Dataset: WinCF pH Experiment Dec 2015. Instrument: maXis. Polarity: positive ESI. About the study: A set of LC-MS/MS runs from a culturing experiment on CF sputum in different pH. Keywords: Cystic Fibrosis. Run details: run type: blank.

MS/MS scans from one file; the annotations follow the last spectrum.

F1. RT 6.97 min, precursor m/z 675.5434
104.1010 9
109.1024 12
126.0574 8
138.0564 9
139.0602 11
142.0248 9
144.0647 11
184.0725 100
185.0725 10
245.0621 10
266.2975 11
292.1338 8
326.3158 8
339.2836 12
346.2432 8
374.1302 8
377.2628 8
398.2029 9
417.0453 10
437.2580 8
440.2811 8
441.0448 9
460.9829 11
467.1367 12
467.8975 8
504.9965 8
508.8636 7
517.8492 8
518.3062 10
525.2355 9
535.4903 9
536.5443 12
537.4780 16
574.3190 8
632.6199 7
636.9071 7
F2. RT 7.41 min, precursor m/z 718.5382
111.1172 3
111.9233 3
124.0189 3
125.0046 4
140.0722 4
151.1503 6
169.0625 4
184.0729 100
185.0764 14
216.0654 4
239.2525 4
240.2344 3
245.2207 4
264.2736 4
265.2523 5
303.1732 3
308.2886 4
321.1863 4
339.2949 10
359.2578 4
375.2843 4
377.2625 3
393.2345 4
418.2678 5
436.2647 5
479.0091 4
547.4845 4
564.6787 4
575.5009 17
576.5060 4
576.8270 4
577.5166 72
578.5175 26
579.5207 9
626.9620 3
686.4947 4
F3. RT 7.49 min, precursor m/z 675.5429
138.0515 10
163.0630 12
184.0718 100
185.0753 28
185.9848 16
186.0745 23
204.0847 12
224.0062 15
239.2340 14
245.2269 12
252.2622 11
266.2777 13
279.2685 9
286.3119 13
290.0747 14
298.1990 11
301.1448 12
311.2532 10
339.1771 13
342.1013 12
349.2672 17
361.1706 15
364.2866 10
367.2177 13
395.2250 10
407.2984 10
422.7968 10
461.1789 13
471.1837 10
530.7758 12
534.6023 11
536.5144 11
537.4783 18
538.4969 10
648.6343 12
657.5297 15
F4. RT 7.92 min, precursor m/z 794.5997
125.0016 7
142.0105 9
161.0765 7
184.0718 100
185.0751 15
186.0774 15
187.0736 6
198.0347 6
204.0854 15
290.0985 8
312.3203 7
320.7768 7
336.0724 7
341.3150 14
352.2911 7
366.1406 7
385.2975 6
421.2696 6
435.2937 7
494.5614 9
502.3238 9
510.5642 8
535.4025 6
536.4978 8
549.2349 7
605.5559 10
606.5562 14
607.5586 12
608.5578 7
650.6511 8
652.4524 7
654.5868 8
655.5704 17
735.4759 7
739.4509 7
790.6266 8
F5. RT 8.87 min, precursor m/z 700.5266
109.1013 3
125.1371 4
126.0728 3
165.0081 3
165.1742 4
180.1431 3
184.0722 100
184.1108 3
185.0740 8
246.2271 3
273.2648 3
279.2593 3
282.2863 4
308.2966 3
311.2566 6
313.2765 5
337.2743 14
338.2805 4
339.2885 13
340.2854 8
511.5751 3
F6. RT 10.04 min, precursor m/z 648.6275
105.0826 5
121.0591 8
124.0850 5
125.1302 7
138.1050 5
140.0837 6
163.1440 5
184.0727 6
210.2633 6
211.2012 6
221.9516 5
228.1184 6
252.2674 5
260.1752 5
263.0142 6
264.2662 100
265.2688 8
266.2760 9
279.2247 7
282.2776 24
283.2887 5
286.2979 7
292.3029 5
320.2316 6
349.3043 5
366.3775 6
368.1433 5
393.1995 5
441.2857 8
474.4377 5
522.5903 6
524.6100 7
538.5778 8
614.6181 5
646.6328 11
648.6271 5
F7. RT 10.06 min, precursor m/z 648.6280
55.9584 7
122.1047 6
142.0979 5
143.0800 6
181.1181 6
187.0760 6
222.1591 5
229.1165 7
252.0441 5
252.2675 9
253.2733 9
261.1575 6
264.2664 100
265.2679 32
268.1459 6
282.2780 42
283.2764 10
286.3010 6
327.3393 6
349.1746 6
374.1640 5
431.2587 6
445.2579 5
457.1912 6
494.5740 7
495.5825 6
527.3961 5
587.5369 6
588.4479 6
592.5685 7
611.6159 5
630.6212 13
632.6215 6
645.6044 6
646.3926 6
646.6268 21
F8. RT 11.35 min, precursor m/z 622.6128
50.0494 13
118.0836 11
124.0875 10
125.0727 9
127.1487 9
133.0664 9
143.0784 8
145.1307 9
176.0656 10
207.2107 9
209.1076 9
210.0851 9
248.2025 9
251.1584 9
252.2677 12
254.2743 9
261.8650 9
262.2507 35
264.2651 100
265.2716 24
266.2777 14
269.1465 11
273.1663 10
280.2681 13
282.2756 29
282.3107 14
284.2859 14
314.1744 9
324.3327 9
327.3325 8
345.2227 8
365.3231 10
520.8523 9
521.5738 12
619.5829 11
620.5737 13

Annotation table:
F1 (675.5434): SM 32:1;O2, C37H75N2O6P, [M+H]+; sphingomyelin by its class-specific fragments.
Peak assignments: 142.0248: C2H9NO4P+; 144.0647: C6H10NO3+; 535.4903: C30H68N2O3P+ (C7H8O3 lost)
F2 (718.5382): Composition C39H77NO8P+; not identified further.
Peak assignments: 216.0654: C12H10NO3+; 265.2523: C18H33O+; 418.2678: C21H41NO5P+; 575.5009: C37H67O4+ (C2H10NO4P lost); 577.5166: C37H69O4+ (C2H8NO4P lost)
F3 (675.5429): Fragments are those of a sphingomyelin. Mass fits SM 32:1;O2, C37H75N2O6P, as [M+H]+.
Peak assignments: 245.2269: C18H29+; 279.2685: C19H35O+; 657.5297: C37H74N2O5P+ (H2O lost)
F4 (794.5997): [M+H]+ of PC O-38:5, C46H84NO7P (rule-based lipid annotation).
Peak assignments: 494.5614: C34H72N+; 502.3238: C26H49NO6P+; 536.4978: C34H66NO3+; 608.5578: C38H74NO4+ (C8H11O3P lost)
F5 (700.5266): Ion formula probably C39H75NO7P+. Likely class: Glycerophospholipids. Estimated probability 0.63.
Peak assignments: 311.2566: C19H35O3+; 337.2743: C21H37O3+; 339.2885: C21H39O3+; 340.2854: C20H38NO3+
F6 (648.6275): ceramide; Cer 18:1;O2/24:1; C42H81NO3; [M+H]+.
Peak assignments: 252.2674: C17H34N+; 264.2662: C18H34N+; 282.2776: C18H36NO+; 648.6271: C42H82NO3+ precursor
F7 (648.6280): Level 3: Cer 18:1;O2/24:1 | C42H81NO3 | [M+H]+.
Peak assignments: 252.2675: C17H34N+; 264.2664: C18H34N+; 282.2780: C18H36NO+
F8 (622.6128): Lipid: Cer 40:1;O2 (C40H79NO3, [M+H]+).
Peak assignments: 127.1487: C9H19+; 207.2107: C15H27+; 252.2677: C17H34N+; 262.2507: C18H32N+
